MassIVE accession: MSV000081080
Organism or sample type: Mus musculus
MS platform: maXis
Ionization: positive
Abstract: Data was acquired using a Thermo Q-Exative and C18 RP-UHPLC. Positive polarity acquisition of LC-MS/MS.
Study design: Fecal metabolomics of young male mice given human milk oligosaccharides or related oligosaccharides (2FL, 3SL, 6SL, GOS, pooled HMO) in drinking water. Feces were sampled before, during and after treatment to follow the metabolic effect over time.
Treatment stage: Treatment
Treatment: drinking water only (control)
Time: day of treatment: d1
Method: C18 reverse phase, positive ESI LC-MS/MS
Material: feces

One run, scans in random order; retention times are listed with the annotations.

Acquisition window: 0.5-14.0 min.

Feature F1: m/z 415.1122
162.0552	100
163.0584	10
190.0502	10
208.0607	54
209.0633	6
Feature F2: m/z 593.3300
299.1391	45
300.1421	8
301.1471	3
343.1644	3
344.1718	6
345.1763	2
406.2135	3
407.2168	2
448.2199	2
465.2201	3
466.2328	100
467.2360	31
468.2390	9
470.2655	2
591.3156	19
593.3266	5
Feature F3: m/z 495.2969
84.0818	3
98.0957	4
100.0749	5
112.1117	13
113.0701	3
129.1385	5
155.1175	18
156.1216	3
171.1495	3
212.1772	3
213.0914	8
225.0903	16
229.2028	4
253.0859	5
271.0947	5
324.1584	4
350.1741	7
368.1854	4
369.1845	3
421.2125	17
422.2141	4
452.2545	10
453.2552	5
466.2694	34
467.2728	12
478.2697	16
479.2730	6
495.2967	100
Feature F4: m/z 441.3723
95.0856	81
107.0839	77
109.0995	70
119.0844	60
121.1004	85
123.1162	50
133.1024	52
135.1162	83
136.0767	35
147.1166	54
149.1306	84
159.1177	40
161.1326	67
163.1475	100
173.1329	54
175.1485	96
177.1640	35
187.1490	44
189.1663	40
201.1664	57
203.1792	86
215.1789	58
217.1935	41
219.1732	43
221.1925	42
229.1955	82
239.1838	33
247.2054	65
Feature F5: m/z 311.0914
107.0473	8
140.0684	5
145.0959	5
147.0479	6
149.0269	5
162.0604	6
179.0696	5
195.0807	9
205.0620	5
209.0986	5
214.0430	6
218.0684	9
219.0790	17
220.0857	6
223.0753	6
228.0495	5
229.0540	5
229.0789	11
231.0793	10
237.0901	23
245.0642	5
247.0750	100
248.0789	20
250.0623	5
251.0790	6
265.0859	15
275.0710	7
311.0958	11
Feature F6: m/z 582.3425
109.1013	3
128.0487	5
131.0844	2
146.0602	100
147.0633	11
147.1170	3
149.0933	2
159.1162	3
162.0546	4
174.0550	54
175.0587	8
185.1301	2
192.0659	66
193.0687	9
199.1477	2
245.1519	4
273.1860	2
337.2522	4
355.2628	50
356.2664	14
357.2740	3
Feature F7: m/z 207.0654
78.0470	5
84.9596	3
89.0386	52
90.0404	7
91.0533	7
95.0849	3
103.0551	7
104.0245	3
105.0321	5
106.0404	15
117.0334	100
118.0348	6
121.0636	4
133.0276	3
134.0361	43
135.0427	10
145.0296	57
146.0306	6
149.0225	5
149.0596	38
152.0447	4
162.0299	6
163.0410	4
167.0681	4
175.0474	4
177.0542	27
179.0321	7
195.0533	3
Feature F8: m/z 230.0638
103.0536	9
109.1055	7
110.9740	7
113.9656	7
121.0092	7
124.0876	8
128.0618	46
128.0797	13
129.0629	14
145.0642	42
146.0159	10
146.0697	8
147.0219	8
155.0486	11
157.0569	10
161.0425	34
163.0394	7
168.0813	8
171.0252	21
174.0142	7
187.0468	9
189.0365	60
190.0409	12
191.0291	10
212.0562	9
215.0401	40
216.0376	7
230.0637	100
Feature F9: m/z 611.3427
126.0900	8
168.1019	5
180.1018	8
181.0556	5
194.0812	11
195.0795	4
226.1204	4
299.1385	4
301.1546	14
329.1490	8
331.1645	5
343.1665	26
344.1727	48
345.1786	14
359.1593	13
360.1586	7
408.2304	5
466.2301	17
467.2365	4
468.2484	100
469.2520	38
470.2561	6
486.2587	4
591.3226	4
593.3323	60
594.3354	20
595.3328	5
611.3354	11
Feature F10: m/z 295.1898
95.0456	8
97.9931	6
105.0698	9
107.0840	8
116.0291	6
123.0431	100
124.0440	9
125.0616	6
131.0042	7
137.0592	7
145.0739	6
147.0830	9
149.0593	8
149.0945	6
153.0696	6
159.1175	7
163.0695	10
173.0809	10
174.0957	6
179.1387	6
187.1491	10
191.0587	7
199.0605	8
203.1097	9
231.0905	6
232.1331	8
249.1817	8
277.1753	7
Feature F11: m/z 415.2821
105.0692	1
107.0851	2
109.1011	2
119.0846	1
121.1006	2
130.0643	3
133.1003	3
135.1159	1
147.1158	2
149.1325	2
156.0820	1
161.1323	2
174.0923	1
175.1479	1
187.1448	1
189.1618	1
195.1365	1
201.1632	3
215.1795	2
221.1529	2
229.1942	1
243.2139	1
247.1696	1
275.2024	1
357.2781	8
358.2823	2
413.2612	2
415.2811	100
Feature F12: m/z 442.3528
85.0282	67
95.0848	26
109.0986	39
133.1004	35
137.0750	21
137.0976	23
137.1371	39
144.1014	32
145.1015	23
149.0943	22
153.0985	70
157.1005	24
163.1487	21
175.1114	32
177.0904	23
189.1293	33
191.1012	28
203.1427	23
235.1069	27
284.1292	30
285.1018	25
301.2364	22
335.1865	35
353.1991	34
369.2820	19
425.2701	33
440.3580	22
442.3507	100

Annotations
F1 (415.1122): Ion formula C20H19N2O8+; adduct and structure open. Elutes at 93 s.
Assigned peaks: 208.0607 = C10H10NO4+; 190.0502 = C10H8NO3+; 162.0552 = C9H8NO2+
F2 (593.3300): Likely formula C33H44N4O6 ([M+H]+, ion C33H45N4O6+). Class: Tetrapyrroles and derivatives. Elutes at 281 s.
Chance of each structure for C33H44N4O6 [M+H]+: C=CC1=C(C)C(Cc2[nH]c(Cc3[nH]c(CC4NC(=O)C(C)C4CC)c(C)c3CCC(=O)O)c(CCC(=O)O)c2C)NC1=O: 30%; CCC=C(C)C(Cc1[nH]c(C=C2N=C(CC3NC(=O)C(C)=C3CC)C(C)=C2CCC(=O)O)c(CCC(=O)O)c1C)NC=O: 5%; none of these: 65%
Assigned peaks: 593.3266 = C33H45N4O6+ precursor; 466.2328 = C26H32N3O5+; 299.1391 = C17H19N2O3+
F3 (495.2969): Likely formula C28H38N4O4 ([M+H]+, ion C28H39N4O4+). Elutes at 170 s.
Chance of each structure for C28H38N4O4 [M+H]+: O=C1CC2NCCCNCCCCN(CCCN1)C(=O)CCc1ccc(O)c(c1)Oc1ccc2cc1 (in silico): 14%; O=C1CC2NCCCNCCCCN(CCCN1)C(=O)C(Cc1ccc(O)cc1)c1cc2ccc1O (in silico): 3%; none of these: 83%
Assigned peaks: 495.2967 = C28H39N4O4+ precursor; 478.2697 = C28H36N3O4+ loss of NH3; 466.2694 = C27H36N3O4+ loss of CH3N; 452.2545 = C26H34N3O4+ loss of C2H5N; 421.2125 = C25H29N2O4+ loss of C3H10N2; 369.1845 = C26H25O2+; 368.1854 = C22H26NO4+; 350.1741 = C22H24NO3+; 324.1584 = C20H22NO3+; 253.0859 = C16H13O3+; 229.2028 = C11H25N4O+; 225.0903 = C15H13O2+; 213.0914 = C14H13O2+; 171.1495 = C9H19N2O+; 155.1175 = C8H15N2O+; 129.1385 = C7H17N2+; 113.0701 = C5H9N2O+; 112.1117 = C7H14N+; 100.0749 = C5H10NO+; 98.0957 = C6H12N+
F4 (441.3723): Ion formula C30H49O2+; adduct and structure open. Class: Prenol lipids. Elutes at 439 s.
Assigned peaks: 247.2054 = C17H27O+; 229.1955 = C17H25+; 219.1732 = C15H23O+; 215.1789 = C16H23+; 203.1792 = C15H23+; 177.1640 = C13H21+; 175.1485 = C13H19+; 173.1329 = C13H17+; 163.1475 = C12H19+; 161.1326 = C12H17+; 147.1166 = C11H15+; 135.1162 = C10H15+; 123.1162 = C9H15+; 121.1004 = C9H13+; 119.0844 = C9H11+; 95.0856 = C7H11+
F5 (311.0914): Ion formula C18H15O5+; adduct and structure open. Elutes at 210 s.
Assigned peaks: 275.0710 = C18H11O3+ loss of 2 H2O; 265.0859 = C17H13O3+ loss of CH2O2; 247.0750 = C17H11O2+ loss of CH2O2 + H2O; 237.0901 = C16H13O2+ loss of C2H2O3; 231.0793 = C17H11O+ loss of CH4O4; 223.0753 = C15H11O2+ loss of C3H4O3; 219.0790 = C16H11O+ loss of C2H4O4; 195.0807 = C14H11O+; 179.0696 = C10H11O3+
F6 (582.3425): Likely formula C34H47NO7 ([M+H]+, ion C34H48NO7+). Class: Steroids and steroid derivatives. Elutes at 369 s.
Chance of each structure for C34H47NO7 [M+H]+: CC(CCC(=O)O)C1CCC2C3C(O)CC4CC(OC(=O)CC5C(=O)Nc6ccccc65)CCC4(C)C3CC(O)C12C (in silico): 17%; none of these: 83%
Assigned peaks: 355.2628 = C24H35O2+; 192.0659 = C10H10NO3+; 174.0550 = C10H8NO2+; 146.0602 = C9H8NO+; 128.0487 = C9H6N+
F7 (207.0654): Ion formula C11H11O4+; adduct and structure open. Elutes at 255 s.
Assigned peaks: 177.0542 = C10H9O3+ loss of CH2O; 149.0596 = C9H9O2+ loss of C2H2O2; 149.0225 = C8H5O3+ loss of C3H6O; 134.0361 = C8H6O2+•; 121.0636 = C8H9O+ loss of C3H2O3; 117.0334 = C8H5O+ loss of C3H6O3; 106.0404 = C7H6O+•; 103.0551 = C8H7+; 91.0533 = C7H7+; 89.0386 = C7H5+
F8 (230.0638): Best ion formula, uncertain: C13H12NOS+. Elutes at 311 s.
Assigned peaks: 230.0637 = C13H12NOS+ precursor; 215.0401 = C12H9NOS+•; 189.0365 = C11H9OS+ loss of C2H3N; 171.0252 = C11H7S+ loss of C2H5NO; 168.0813 = C12H10N+ loss of CH2OS; 161.0425 = C10H9S+ loss of C3H3NO; 155.0486 = C11H7O+ loss of C2H5NS; 145.0642 = C10H9O+ loss of C3H3NS; 128.0618 = C10H8+•; 103.0536 = C8H7+
F9 (611.3427): Likely formula C33H46N4O7 ([M+H]+, ion C33H47N4O7+). Class: Tetrapyrroles and derivatives. Elutes at 241 s.
Chance of each structure for C33H46N4O7 [M+H]+: CCC1C(C=C2NC(Cc3[nH]c(CC4NC(=O)C(C(C)O)=C4C)c(C)c3CCC(=O)O)=C(CCC(=O)O)C2C)NC(=O)C1C: 6%; CC=C1C(O)NC(Cc2[nH]c(C=c3[nH]c(=C(O)C4NC(=O)C(C)C4CC)c(C)c3CCC(=O)O)c(CCC(=O)O)c2C)C1C: 6%; none of these: 88%
Assigned peaks: 593.3323 = C33H45N4O6+ loss of H2O; 486.2587 = C26H36N3O6+; 468.2484 = C26H34N3O5+; 360.1586 = C23H22NO3+; 359.1593 = C19H23N2O5+; 344.1727 = C19H24N2O4+•; 331.1645 = C18H23N2O4+; 329.1490 = C18H21N2O4+; 301.1546 = C17H21N2O3+; 299.1385 = C17H19N2O3+; 195.0795 = C14H11O+; 194.0812 = C10H12NO3+; 180.1018 = C10H14NO2+; 168.1019 = C9H14NO2+
F10 (295.1898): Ion formula C17H27O4+; adduct and structure open. Elutes at 322 s.
Assigned peaks: 173.0809 = C8H13O4+; 159.1175 = C12H15+; 153.0696 = C12H9+; 149.0593 = C9H9O2+; 137.0592 = C8H9O2+; 123.0431 = C7H7O2+; 105.0698 = C8H9+
F11 (415.2821): Likely formula C24H40O4 ([M+Na]+, ion C24H40NaO4+). Elutes at 362 s.
Chance of each structure for C24H40O4 [M+Na]+: Deoxycholic acid, CC(CCC(=O)O)C1CCC2C3CCC4CC(O)CCC4(C)C3CC(O)C12C: 27%; CC(CCC(=O)O)C1CCC2C3CCC4CC(O)CCC4(C)C3C(O)CC12C: 10%; CC(CCC(=O)O)C1CCC2C1C(C)CC1C2C(O)CC2CC(O)CCC21C: 8%; ChenoDeoxyCholic acid, CC(CCC(=O)O)C1CCC2C3C(O)CC4CC(O)CCC4(C)C3CCC12C: 6%; 1beta,3alpha-Dihydroxy-5beta-cholan-24-oic Acid, CC(CCC(=O)O)C1CCC2C3CCC4CC(O)CC(O)C4(C)C3CCC12C: 6%; none of these: 43%
Assigned peaks: 415.2811 = C24H40NaO4+ precursor; 357.2781 = C24H37O2+ loss of H3NaO2; 247.1696 = C16H23O2+; 229.1942 = C17H25+; 221.1529 = C14H21O2+; 215.1795 = C16H23+; 201.1632 = C15H21+; 175.1479 = C13H19+; 161.1323 = C12H17+; 149.1325 = C11H17+; 147.1158 = C11H15+; 135.1159 = C10H15+; 133.1003 = C10H13+; 121.1006 = C9H13+; 119.0846 = C9H11+; 109.1011 = C8H13+; 107.0851 = C8H11+; 105.0692 = C8H9+
F12 (442.3528): Lipid: CAR 18:1;O (C25H47NO5, [M+H]+). Elutes at 335 s.
Assigned peaks: 442.3507 = C25H48NO5+ precursor; 301.2364 = C17H33O4+; 203.1427 = C14H19O+; 177.0904 = C11H13O2+; 175.1114 = C12H15O+; 163.1487 = C12H19+; 157.1005 = C12H13+; 145.1015 = C11H13+; 144.1014 = C7H14NO2+; 133.1004 = C10H13+; 95.0848 = C7H11+; 85.0282 = C4H5O2+
